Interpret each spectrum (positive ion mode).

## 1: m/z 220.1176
72.044 : 2996 C3H6NO+
87.044 : 10000 C4H7O2+
90.055 : 8530 C3H8NO2+
98.060 : 2727 C5H8NO+
99.044 : 3672 C5H7O2+
112.076 : 2922 C6H10NO+
124.076 : 2898 C7H10NO+ (C2H8O4 lost)
126.055 : 4668 C6H8NO2+ (C3H10O3 lost)
140.071 : 2959 C7H10NO2+ (C2H8O3 lost)
142.086 : 1829 C7H12NO2+ (C2H6O3 lost)
166.086 : 3411 C9H12NO2+ (3 H2O lost)
174.127 : 3284
184.097 : 4775 C9H14NO3+ (2 H2O lost)
202.108 : 4543 C9H16NO4+ (H2O lost)
Result: Likely formula C9H17NO5 ([M+H]+, ion C9H18NO5+). tR 8.8 min. CE 40.

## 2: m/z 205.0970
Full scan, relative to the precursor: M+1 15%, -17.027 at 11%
60.081 : 288
85.028 : 2313
86.032 : 1699
88.075 : 266
118.065 : 1626 C8H8N+ (C3H5NO2 lost)
132.081 : 559 C9H10N+ (C2H3NO2 lost)
142.065 : 299 C10H8N+ (CH5NO2 lost)
144.081 : 1881 C10H10N+ (CH3NO2 lost)
146.060 : 10000 C9H8NO+ (C2H5NO lost)
159.091 : 1005 C10H11N2+ tryptophan immonium
170.060 : 719 C11H8NO+ (H2O + NH3 lost)
188.071 : 4199 C11H10NO2+ (NH3 lost)
Result: Putatively Tryptophan (C11H12N2O2, [M+H]+): NC(Cc1c[nH]c2ccccc12)C(=O)O Stereochemistry is not determined. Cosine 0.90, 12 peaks. tR 8.9 min. CE 40.

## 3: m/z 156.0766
55.055 : 386
67.054 : 461 C5H7+ (CH3N3O2 lost)
70.065 : 3599 C4H8N+ (C2H2N2O2 lost)
71.049 : 320
81.034 : 336
82.065 : 2128 C5H8N+ (CH2N2O2 lost)
95.060 : 701 C5H7N2+ (CH3NO2 lost)
110.060 : 7773
110.071 : 10000 C5H8N3+ (CH2O2 lost)
110.096 : 1012
114.066 : 508 C4H8N3O+ (C2H2O lost)
116.070 : 1691 C5H10NO2+ (CN2 lost)
138.055 : 327
156.078 : 1016 C6H10N3O2+ precursor
Result: Likely formula C6H9N3O2 ([M+H]+, ion C6H10N3O2+). tR 8.9 min. CE 40.
Candidates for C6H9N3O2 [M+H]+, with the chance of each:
- 0.36 histidine, NC(Cc1c[nH]cn1)C(=O)O
- 0.64 something else

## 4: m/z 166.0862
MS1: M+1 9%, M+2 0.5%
103.054 : 516 C8H7+ (CH5NO2 lost)
120.081 : 10000 C8H10N+ phenylalanine immonium
131.049 : 250
Result: Phenylalanine, NC(Cc1ccccc1)C(=O)O; C9H11NO2, [M+H]+. No standard was run. tR 8.9 min. CE 40.
Candidates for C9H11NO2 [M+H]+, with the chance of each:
- 0.94 Phenylalanine, NC(Cc1ccccc1)C(=O)O
- 0.06 something else

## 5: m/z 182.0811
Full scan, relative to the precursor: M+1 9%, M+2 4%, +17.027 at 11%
91.054 : 1050 C7H7+ (C2H5NO3 lost)
95.049 : 375 C6H7O+ (C3H5NO2 lost)
119.049 : 3047 C8H7O+ (CH5NO2 lost)
121.065 : 226
123.044 : 4849 C7H7O2+ (C2H5NO lost)
136.076 : 10000 C8H10NO+ (CH2O2 lost)
147.044 : 2019 C9H7O2+ (H2O + NH3 lost)
165.055 : 1625 C9H9O3+ (NH3 lost)
Result: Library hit: Tyrosine; C9H11NO3; [M+H]+; NC(Cc1ccc(O)cc1)C(=O)O. (Organic acids and derivatives / Carboxylic acids and derivatives). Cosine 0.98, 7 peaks. tR 9.0 min. CE 40.

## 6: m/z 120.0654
55.054 : 233
56.050 : 4774 C3H6N+ (CH2O2 + H2O lost)
57.034 : 319 C3H5O+ (CH5NO2 lost)
58.065 : 270 C3H8N+ (CH2O3 lost)
72.081 : 2562
73.084 : 392
74.060 : 10000 C3H8NO+ (CH2O2 lost)
74.087 : 433
84.044 : 688 C4H6NO+ (2 H2O lost)
91.054 : 269
93.070 : 816
102.055 : 2758 C4H8NO2+ (H2O lost)
102.091 : 1340
103.054 : 2602
Result: threonine, C4H9NO3, [M+H]+, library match (level 2). SMILES CC(O)C(N)C(=O)O Stereochemistry is not determined. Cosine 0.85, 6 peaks. tR 9.0 min. CE 40.

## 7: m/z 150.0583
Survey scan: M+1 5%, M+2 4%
56.050 : 10000 C3H6N+ (C2H6O2S lost)
61.011 : 4277 C2H5S+ (C3H7NO2 lost)
72.044 : 2367
74.024 : 545 C2H4NO2+ (C3H8S lost)
74.060 : 481 C3H8NO+ (C2H4OS lost)
84.044 : 578 C4H6NO+ (CH6OS lost)
85.028 : 317 C4H5O2+ (CH7NS lost)
87.026 : 1227 C4H7S+ (CH5NO2 lost)
102.055 : 2754 C4H8NO2+ (CH4S lost)
104.053 : 7866 C4H10NS+ (CH2O2 lost)
114.055 : 604
132.065 : 1721
133.032 : 5659 C5H9O2S+ (NH3 lost)
150.058 : 509 C5H12NO2S+ precursor
Result: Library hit: Methionine; C5H11NO2S; [M+H]+; NC(CCSC)C(=O)O. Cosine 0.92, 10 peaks. tR 9.0 min. CE 40.

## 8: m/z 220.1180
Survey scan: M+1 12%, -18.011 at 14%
72.044 : 2358 C3H6NO+
86.060 : 2658 C4H8NO+
87.044 : 10000 C4H7O2+
88.076 : 3809 C4H10NO+
90.055 : 3613 C3H8NO2+
98.060 : 3220 C5H8NO+
99.044 : 4982 C5H7O2+
112.076 : 2733 C6H10NO+
126.055 : 4536 C6H8NO2+ (C3H10O3 lost)
140.071 : 3016 C7H10NO2+ (C2H8O3 lost)
144.066 : 2003 C6H10NO3+ (C3H8O2 lost)
166.086 : 5044 C9H12NO2+ (3 H2O lost)
184.097 : 4002 C9H14NO3+ (2 H2O lost)
202.107 : 3784 C9H16NO4+ (H2O lost)
Result: Likely formula C9H17NO5 ([M+H]+, ion C9H18NO5+). tR 9.0 min. CE 40.

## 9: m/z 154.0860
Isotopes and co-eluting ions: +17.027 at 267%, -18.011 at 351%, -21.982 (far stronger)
67.007 : 1344
67.054 : 1320 C5H7+ (C3H5NO2 lost)
70.065 : 1357 C4H8N+ (C4H4O2 lost)
80.049 : 1566 C5H6N+ (C3H6O2 lost)
94.065 : 3147 C6H8N+ (C2H4O2 lost)
108.080 : 10000 C7H10N+ (CH2O2 lost)
126.055 : 2194 C6H8NO2+ (C2H4 lost)
126.076 : 1512
126.091 : 1848 C7H12NO+ (CO lost)
136.075 : 2162 C8H10NO+ (H2O lost)
154.086 : 9058 C8H12NO2+ precursor
Result: The ion is C8H12NO2+. tR 9.1 min. CE 40.
Candidates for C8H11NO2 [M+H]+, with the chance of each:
- 0.12 3-pyrrolidin-1-yl-2H-furan-5-one, O=C1C=C(N2CCCC2)CO1
- 0.88 something else

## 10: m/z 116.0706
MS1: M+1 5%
55.055 : 875 C4H7+ (CH3NO2 lost)
72.081 : 10000 C4H10N+ (CO2 lost)
Result: The ion is C5H10NO2+. tR 9.1 min. CE 40.

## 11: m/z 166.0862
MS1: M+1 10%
103.054 : 484 C8H7+ (CH5NO2 lost)
107.049 : 269
120.081 : 10000 C8H10N+ phenylalanine immonium
131.049 : 204
Result: Phenylalanine, NC(Cc1ccccc1)C(=O)O; C9H11NO2, [M+H]+. No standard was run. Likely class: Carboxylic acids and derivatives. tR 9.2 min. CE 40.
Candidates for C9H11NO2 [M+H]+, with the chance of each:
- 0.94 Phenylalanine, NC(Cc1ccccc1)C(=O)O
- 0.06 something else

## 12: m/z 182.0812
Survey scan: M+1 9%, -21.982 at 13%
91.054 : 1194 C7H7+ (C2H5NO3 lost)
95.049 : 486 C6H7O+ (C3H5NO2 lost)
119.049 : 2786 C8H7O+ (CH5NO2 lost)
123.044 : 5103 C7H7O2+ (C2H5NO lost)
136.076 : 10000 C8H10NO+ (CH2O2 lost)
147.044 : 1472 C9H7O2+ (H2O + NH3 lost)
165.054 : 1783 C9H9O3+ (NH3 lost)
182.083 : 445
Result: C9H11NO3, seen as [M+H]+. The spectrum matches Tyrosine, c1cc(O)ccc1CC(N)C(=O)O (MSI level 2). Isomers are not excluded. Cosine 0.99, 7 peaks. tR 9.2 min. CE 40.

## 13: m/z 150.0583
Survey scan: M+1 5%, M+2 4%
56.050 : 10000 C3H6N+ (C2H6O2S lost)
61.011 : 4009 C2H5S+ (C3H7NO2 lost)
72.044 : 1792
74.024 : 525 C2H4NO2+ (C3H8S lost)
74.060 : 633 C3H8NO+ (C2H4OS lost)
84.044 : 756 C4H6NO+ (CH6OS lost)
87.026 : 1005 C4H7S+ (CH5NO2 lost)
102.055 : 2639 C4H8NO2+ (CH4S lost)
104.053 : 8354 C4H10NS+ (CH2O2 lost)
114.055 : 477
132.065 : 767
132.102 : 688
133.032 : 4993 C5H9O2S+ (NH3 lost)
150.058 : 754 C5H12NO2S+ precursor
Result: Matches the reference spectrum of Methionine. Formula C5H11NO2S, ion [M+H]+, structure CSCCC(N)C(=O)O. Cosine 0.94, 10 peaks. tR 9.2 min. CE 40.

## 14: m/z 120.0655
56.050 : 4467 C3H6N+ (CH2O2 + H2O lost)
57.034 : 349
58.065 : 1162 C3H8N+ (CH2O3 lost)
72.081 : 1386
74.060 : 10000 C3H8NO+ (CH2O2 lost)
74.087 : 300
84.044 : 576 C4H6NO+ (2 H2O lost)
93.070 : 771
102.055 : 2601 C4H8NO2+ (H2O lost)
102.091 : 914
103.054 : 2744
120.067 : 1512
Result: Likely formula C4H9NO3 ([M+H]+, ion C4H10NO3+). Likely class: Carboxylic acids and derivatives. tR 9.2 min. CE 40.
Candidates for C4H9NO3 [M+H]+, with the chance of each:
- 0.16 threonine, CC(O)C(N)C(=O)O
- 0.84 something else

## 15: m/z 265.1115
81.045 : 532 C4H5N2+
95.060 : 455 C5H7N2+
116.071 : 216
122.071 : 10000 C6H8N3+
127.087 : 564 C6H11N2O+
144.048 : 2305 C6H10NOS+
149.082 : 319
Result: The ion is C12H17N4OS+. Likely class: Diazines. tR 9.3 min. CE 40.

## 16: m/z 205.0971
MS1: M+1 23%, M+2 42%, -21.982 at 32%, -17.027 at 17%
72.044 : 515
84.044 : 423
85.028 : 872
86.032 : 823
118.065 : 1436 C8H8N+ (C3H5NO2 lost)
132.081 : 580 C9H10N+ (C2H3NO2 lost)
141.074 : 797
142.086 : 525
144.081 : 1713 C10H10N+ (CH3NO2 lost)
146.060 : 10000 C9H8NO+ (C2H5NO lost)
159.092 : 823 C10H11N2+ (CH2O2 lost)
170.060 : 740 C11H8NO+ (H2O + NH3 lost)
187.091 : 496
188.071 : 3652 C11H10NO2+ (NH3 lost)
Result: C11H12N2O2, [M+H]+: Tryptophan or an isomer (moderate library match). NC(Cc1c[nH]c2ccccc12)C(=O)O. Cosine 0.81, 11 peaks. tR 9.3 min. CE 40.

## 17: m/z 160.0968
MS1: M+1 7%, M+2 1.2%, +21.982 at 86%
56.050 : 682 C3H6N+
58.065 : 324
60.081 : 362
68.050 : 569 C4H6N+ (C3H8O3 lost)
72.044 : 651 C3H6NO+ (C4H8O2 lost)
73.028 : 330
84.044 : 331
86.060 : 1416 C4H8NO+ (C3H6O2 lost)
88.076 : 876 C4H10NO+ (C3H4O2 lost)
98.060 : 3562 C5H8NO+ (C2H6O2 lost)
103.039 : 728 C4H7O3+ (C3H7N lost)
116.071 : 10000 C5H10NO2+ (C2H4O lost)
132.065 : 473 C5H10NO3+ (C2H4 lost)
144.065 : 978 C6H10NO3+ (CH4 lost)
Result: Ion formula probably C7H14NO3+. tR 9.3 min. CE 40.

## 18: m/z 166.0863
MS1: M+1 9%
103.054 : 435 C8H7+ (CH5NO2 lost)
107.049 : 307
120.081 : 10000 C8H10N+ phenylalanine immonium
131.049 : 267
166.086 : 1125 C9H12NO2+ precursor
Result: Phenylalanine, NC(Cc1ccccc1)C(=O)O; C9H11NO2, [M+H]+. No standard was run. Likely class: Carboxylic acids and derivatives. tR 9.4 min. CE 40.
Candidates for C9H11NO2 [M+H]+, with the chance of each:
- 0.94 Phenylalanine, NC(Cc1ccccc1)C(=O)O
- 0.06 something else

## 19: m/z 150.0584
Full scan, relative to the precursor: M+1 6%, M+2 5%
56.050 : 10000 C3H6N+ (C2H6O2S lost)
61.011 : 4478 C2H5S+ (C3H7NO2 lost)
72.044 : 435
74.024 : 574 C2H4NO2+ (C3H8S lost)
74.060 : 910 C3H8NO+ (C2H4OS lost)
84.044 : 414 C4H6NO+ (CH6OS lost)
85.029 : 324 C4H5O2+ (CH7NS lost)
87.026 : 1161 C4H7S+ (CH5NO2 lost)
102.055 : 2661 C4H8NO2+ (CH4S lost)
104.053 : 8374 C4H10NS+ (CH2O2 lost)
132.102 : 394
133.032 : 5640 C5H9O2S+ (NH3 lost)
150.058 : 571 C5H12NO2S+ precursor
Result: C5H11NO2S, seen as [M+H]+. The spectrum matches Methionine, CSCCC(N)C(=O)O (MSI level 2). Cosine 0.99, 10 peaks. tR 9.4 min. CE 40.

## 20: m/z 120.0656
56.050 : 5088 C3H6N+ (CH2O2 + H2O lost)
58.065 : 355
72.081 : 1302
74.060 : 10000 C3H8NO+ (CH2O2 lost)
84.044 : 608 C4H6NO+ (2 H2O lost)
93.070 : 597
102.055 : 2793 C4H8NO2+ (H2O lost)
102.092 : 234
103.054 : 2673
Result: Likely formula C4H9NO3 ([M+H]+, ion C4H10NO3+). Likely class: Carboxylic acids and derivatives. tR 9.4 min. CE 40.
Candidates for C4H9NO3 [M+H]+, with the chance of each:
- 0.16 threonine, CC(O)C(N)C(=O)O
- 0.84 something else

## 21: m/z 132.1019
69.070 : 575 C5H9+ (CH5NO2 lost)
86.060 : 472 C4H8NO+ (C2H6O lost)
86.096 : 10000 C5H12N+ (CH2O2 lost)
87.055 : 301
90.055 : 9155 C3H8NO2+ (C3H6 lost)
100.077 : 205
132.101 : 324 C6H14NO2+ precursor
Result: Likely formula C6H13NO2 ([M+H]+, ion C6H14NO2+). tR 9.5 min. CE 40.
Candidates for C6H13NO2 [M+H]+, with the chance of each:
- 0.33 Leucine, CC(C)CC(N)C(=O)O
- 0.06 Isoleucine, CCC(C)C(N)C(=O)O
- 0.61 something else

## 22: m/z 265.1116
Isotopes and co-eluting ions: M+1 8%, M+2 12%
81.045 : 588 C4H5N2+
122.071 : 10000 C6H8N3+
144.048 : 2372 C6H10NOS+
Result: The ion is C12H17N4OS+. tR 9.5 min. CE 40.

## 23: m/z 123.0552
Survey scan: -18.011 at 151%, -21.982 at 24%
80.049 : 1024 C5H6N+ (HNCO lost)
95.049 : 245
96.044 : 266 C5H6NO+ (HCN lost)
106.029 : 101 C6H4NO+ (NH3 lost)
123.055 : 10000 C6H7N2O+ precursor
Result: Nicotinamide, NC(=O)c1cccnc1; C6H6N2O, [M+H]+. No standard was run. tR 9.5 min. CE 40.
Candidates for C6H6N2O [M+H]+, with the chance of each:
- 0.93 Nicotinamide, NC(=O)c1cccnc1
- 0.07 something else

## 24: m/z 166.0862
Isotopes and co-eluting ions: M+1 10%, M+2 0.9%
103.054 : 404 C8H7+ (CH5NO2 lost)
107.049 : 216
120.081 : 10000 C8H10N+ phenylalanine immonium
131.049 : 266
Result: Phenylalanine, NC(Cc1ccccc1)C(=O)O; C9H11NO2, [M+H]+. No standard was run. Likely class: Carboxylic acids and derivatives. tR 9.6 min. CE 40.
Candidates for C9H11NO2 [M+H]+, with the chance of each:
- 0.94 Phenylalanine, NC(Cc1ccccc1)C(=O)O
- 0.06 something else

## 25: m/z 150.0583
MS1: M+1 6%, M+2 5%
56.050 : 10000 C3H6N+ (C2H6O2S lost)
61.011 : 3796 C2H5S+ (C3H7NO2 lost)
72.044 : 492
74.024 : 422 C2H4NO2+ (C3H8S lost)
74.060 : 842 C3H8NO+ (C2H4OS lost)
84.044 : 474 C4H6NO+ (CH6OS lost)
85.028 : 554 C4H5O2+ (CH7NS lost)
87.026 : 1036 C4H7S+ (CH5NO2 lost)
102.055 : 2198 C4H8NO2+ (CH4S lost)
104.053 : 7764 C4H10NS+ (CH2O2 lost)
132.065 : 588
133.032 : 4658 C5H9O2S+ (NH3 lost)
150.058 : 459 C5H12NO2S+ precursor
Result: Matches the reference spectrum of Methionine. Formula C5H11NO2S, ion [M+H]+, structure CSCCC(N)C(=O)O. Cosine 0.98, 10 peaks. tR 9.6 min. CE 40.

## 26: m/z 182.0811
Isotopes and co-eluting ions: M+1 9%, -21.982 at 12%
91.054 : 1564 C7H7+ (C2H5NO3 lost)
95.049 : 595 C6H7O+ (C3H5NO2 lost)
119.049 : 3333 C8H7O+ (CH5NO2 lost)
123.044 : 4841 C7H7O2+ (C2H5NO lost)
136.076 : 10000 C8H10NO+ (CH2O2 lost)
147.044 : 2200 C9H7O2+ (H2O + NH3 lost)
165.055 : 1754 C9H9O3+ (NH3 lost)
Result: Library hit: Tyrosine; C9H11NO3; [M+H]+; NC(Cc1ccc(O)cc1)C(=O)O. Belongs to Carboxylic acids and derivatives. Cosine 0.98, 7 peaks. tR 9.6 min. CE 40.

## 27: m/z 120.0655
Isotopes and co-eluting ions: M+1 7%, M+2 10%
56.050 : 5215 C3H6N+ (CH2O2 + H2O lost)
57.034 : 279
72.081 : 581
74.060 : 10000 C3H8NO+ (CH2O2 lost)
84.044 : 471 C4H6NO+ (2 H2O lost)
93.070 : 290
102.055 : 2440 C4H8NO2+ (H2O lost)
103.054 : 1256
Result: Likely formula C4H9NO3 ([M+H]+, ion C4H10NO3+). Likely class: Carboxylic acids and derivatives. tR 9.7 min. CE 40.
Candidates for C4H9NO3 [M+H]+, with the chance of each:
- 0.16 threonine, CC(O)C(N)C(=O)O
- 0.84 something else

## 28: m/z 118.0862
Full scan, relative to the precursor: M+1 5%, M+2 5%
55.055 : 842 C4H7+ (CH5NO2 lost)
72.081 : 10000 C4H10N+ (CH2O2 lost)
Result: The ion is C5H12NO2+. Likely class: Carboxylic acids and derivatives. tR 9.7 min. CE 40.

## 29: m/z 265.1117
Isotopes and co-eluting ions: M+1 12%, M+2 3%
81.045 : 690 C4H5N2+
90.055 : 295
104.107 : 956
122.071 : 10000 C6H8N3+
132.077 : 814
133.081 : 277
134.081 : 635
144.048 : 2430 C6H10NOS+
Result: The ion is C12H17N4OS+. Likely class: Diazines. tR 9.7 min. CE 40.

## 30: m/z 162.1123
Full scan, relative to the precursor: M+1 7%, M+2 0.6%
52.937 : 144
60.081 : 2949 C3H10N+
85.028 : 1381 C4H5O2+ (C3H11NO lost)
86.887 : 153
102.091 : 1365 C5H12NO+ (C2H4O2 lost)
103.039 : 5244 C4H7O3+ (C3H9N lost)
104.886 : 149
162.112 : 10000 C7H16NO3+ precursor
Result: The ion is C7H16NO3+. Possibly formed in the source. tR 9.8 min. CE 40.

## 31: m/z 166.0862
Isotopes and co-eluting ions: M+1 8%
103.054 : 506 C8H7+ (CH5NO2 lost)
120.081 : 10000 C8H10N+ phenylalanine immonium
131.049 : 299
Result: Phenylalanine, NC(Cc1ccccc1)C(=O)O; C9H11NO2, [M+H]+. No standard was run. tR 9.8 min. CE 40.
Candidates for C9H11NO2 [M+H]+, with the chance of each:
- 0.94 Phenylalanine, NC(Cc1ccccc1)C(=O)O
- 0.06 something else

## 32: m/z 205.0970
118.065 : 1250 C8H8N+ (C3H5NO2 lost)
132.081 : 609 C9H10N+ (C2H3NO2 lost)
144.081 : 1820 C10H10N+ (CH3NO2 lost)
146.060 : 10000 C9H8NO+ (C2H5NO lost)
159.092 : 934 C10H11N2+ tryptophan immonium
170.060 : 656 C11H8NO+ (H2O + NH3 lost)
188.071 : 4109 C11H10NO2+ (NH3 lost)
Result: [M+H]+ of Tryptophan (C11H12N2O2); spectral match. NC(Cc1c[nH]c2ccccc12)C(=O)O. Class: Organoheterocyclic compounds / Indoles and derivatives. tR 9.8 min. CE 40.

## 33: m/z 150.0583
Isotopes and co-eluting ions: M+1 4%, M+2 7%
56.050 : 10000 C3H6N+ (C2H6O2S lost)
61.011 : 4980 C2H5S+ (C3H7NO2 lost)
74.024 : 453 C2H4NO2+ (C3H8S lost)
74.060 : 602 C3H8NO+ (C2H4OS lost)
84.044 : 419 C4H6NO+ (CH6OS lost)
86.060 : 306
87.026 : 1534 C4H7S+ (CH5NO2 lost)
91.069 : 246
102.055 : 2788 C4H8NO2+ (CH4S lost)
104.053 : 8247 C4H10NS+ (CH2O2 lost)
132.065 : 390
133.032 : 5488 C5H9O2S+ (NH3 lost)
150.058 : 313 C5H12NO2S+ precursor
Result: Neutral formula C5H11NO2S ([M+H]+); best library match Methionine, SMILES C(N)(CCSC)C(=O)O. No standard was run, so an isomer is possible. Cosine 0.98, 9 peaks. tR 9.8 min. CE 40.

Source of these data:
Source given for the study: Homo sapiens
Mass spectrometer: Thermo Q Exactive Plus Orbitrap
Sample metadata: chromatography: HILIC; Water''s Xbridge amide (100 x 3mm, 3.5 um); material: Brain
Project: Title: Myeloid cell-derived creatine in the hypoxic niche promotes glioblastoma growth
